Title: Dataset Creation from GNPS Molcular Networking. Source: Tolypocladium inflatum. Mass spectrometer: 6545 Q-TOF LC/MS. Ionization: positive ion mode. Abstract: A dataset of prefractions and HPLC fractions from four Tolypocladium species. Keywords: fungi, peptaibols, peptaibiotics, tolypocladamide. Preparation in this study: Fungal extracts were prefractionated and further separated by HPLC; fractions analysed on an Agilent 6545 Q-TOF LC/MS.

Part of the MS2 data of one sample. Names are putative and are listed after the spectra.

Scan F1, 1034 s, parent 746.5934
144.1022	3	C7H14NO2+
163.1487	3	C12H19+
236.1493	3	C10H22NO5+
484.3641	4	C27H50NO6+
485.3673	3
498.3828	4
563.5063	11	C39H65NO+•
564.5139	7	C39H66NO+
565.5146	3
746.5961	100	C45H80NO7+ (precursor)
Scan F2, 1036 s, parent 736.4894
120.9664	7
164.0079	39	C2H8NNaO4P+
556.5057	3	C35H67NNaO2+
573.4865	3
574.4905	3
595.4702	8
596.4710	6
693.4476	14	C37H67NaO8P+ (loss of C2H5N)
694.4512	8
736.4896	100	C39H72NNaO8P+ (precursor)
Scan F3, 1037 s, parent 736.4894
120.9658	4
164.0085	37	C2H8NNaO4P+
573.4890	6	C37H65O4+
595.4720	13
596.4762	4
597.4863	3
613.4788	3	C37H66NaO5+
693.4498	13
694.4523	7
736.4911	100	C39H72NNaO8P+ (precursor)
Scan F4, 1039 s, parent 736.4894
120.9658	10
164.0086	42	C2H8NNaO4P+
165.0112	3
573.4922	4
595.4716	13
596.4756	9
597.4882	2
693.4482	14	C37H67NaO8P+ (loss of C2H5N)
694.4539	6
736.4919	100	C39H72NNaO8P+ (precursor)
Scan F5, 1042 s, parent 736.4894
119.0853	2	C9H11+
120.9658	9
164.0080	40	C2H8NNaO4P+
184.0733	2
595.4695	15	C37H64NaO4+
596.4716	6
597.4778	2
693.4485	17	C37H67NaO8P+ (loss of C2H5N)
694.4484	8
736.4907	100	C39H72NNaO8P+ (precursor)
Scan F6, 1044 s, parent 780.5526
184.0743	100	C5H15NO4P+
185.0761	4
723.4951	7	C41H72O8P+ (loss of C3H7N)
780.5558	34	C44H79NO8P+ (precursor)
Scan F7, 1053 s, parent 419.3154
57.0703	51	C4H9+
71.0859	66	C5H11+
85.1010	51	C6H13+
149.0230	100	C8H5O3+
150.0266	8
Scan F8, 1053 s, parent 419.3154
57.0705	50	C4H9+
65.0382	17	C5H5+
71.0859	21	C5H11+
93.0337	70	C6H5O+
121.0282	51	C7H5O2+
149.0248	100
150.0271	11
185.0434	4

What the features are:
F1 (746.5934): [M+H]+ of DGTS 35:4, C45H79NO7 (rule-based lipid annotation).
F2 (736.4894): Likely formula C39H72NO8P ([M+Na]+, ion C39H72NNaO8P+). Class: Glycerophospholipids.
F3 (736.4894): Likely formula C39H72NO8P ([M+Na]+, ion C39H72NNaO8P+). Class: Glycerophospholipids.
F4 (736.4894): Likely formula C39H72NO8P ([M+Na]+, ion C39H72NNaO8P+). Class: Glycerophospholipids.
F5 (736.4894): The ion is C39H72NNaO8P+. Class: Glycerophospholipids.
F6 (780.5526): Lipid: PC 36:5 (C44H78NO8P, [M+H]+).
F7 (419.3154): Level 4: C26H43O4+.
F8 (419.3154): C26H42O4, seen as [M+H]+. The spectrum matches Diisononyl phthalate, CC(C)CCCCCCOC(=O)c1ccccc1C(=O)OCCCCCCC(C)C (MSI level 2). No standard was run, so an isomer is possible. Class: Benzene and substituted derivatives.
